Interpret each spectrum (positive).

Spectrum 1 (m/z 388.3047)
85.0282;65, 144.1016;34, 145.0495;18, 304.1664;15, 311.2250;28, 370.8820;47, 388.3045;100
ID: [M+H]+ of CAR 14:0;O, C21H41NO5 (rule-based lipid annotation). Retention 328 s.
Fragment ions: 85.0282 C4H5O2+ | 144.1016 C7H14NO2+ | 145.0495 C6H9O4+ | 388.3045 C21H42NO5+ (precursor)

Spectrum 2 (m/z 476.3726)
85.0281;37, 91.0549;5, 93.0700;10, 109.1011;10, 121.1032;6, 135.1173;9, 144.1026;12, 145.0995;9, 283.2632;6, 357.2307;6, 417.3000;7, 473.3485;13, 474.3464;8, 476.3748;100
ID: CAR 22:4, C29H49NO4, [M+H]+; acylcarnitine by its class-specific fragments. Retention 424 s.
Fragment ions: 85.0281 C4H5O2+ | 91.0549 C7H7+ | 93.0700 C7H9+ | 109.1011 C8H13+ | 135.1173 C10H15+ | 144.1026 C7H14NO2+ | 283.2632 C18H35O2+ | 417.3000 C26H41O4+ | 476.3748 C29H50NO4+ (precursor)

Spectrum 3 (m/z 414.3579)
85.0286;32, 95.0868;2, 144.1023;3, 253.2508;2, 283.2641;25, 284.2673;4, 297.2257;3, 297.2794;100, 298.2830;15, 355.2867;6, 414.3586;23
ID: Composition C24H48NO4+; not identified further. Likely class: Fatty Acyls. Retention 429 s.
Fragment ions: 85.0286 C4H5O2+ | 283.2641 C18H35O2+ | 297.2794 C19H37O2+ | 414.3586 C24H48NO4+ (precursor)

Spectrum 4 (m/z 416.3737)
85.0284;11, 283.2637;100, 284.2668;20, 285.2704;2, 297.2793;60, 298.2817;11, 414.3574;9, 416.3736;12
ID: Best ion formula, uncertain: C24H50NO4+. Retention 431 s.
Fragment ions: 85.0284 C4H5O2+ | 283.2637 C18H35O2+ | 297.2793 C19H37O2+ | 416.3736 C24H50NO4+ (precursor)

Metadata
Sample origin: Mus musculus
Acquired on: impact
Preparation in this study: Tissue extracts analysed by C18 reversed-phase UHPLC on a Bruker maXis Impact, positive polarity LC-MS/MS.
Run details: treatment: GBS colonization; method: C18 RP-UHPLC positive maXis Impact; material: vagina
Repository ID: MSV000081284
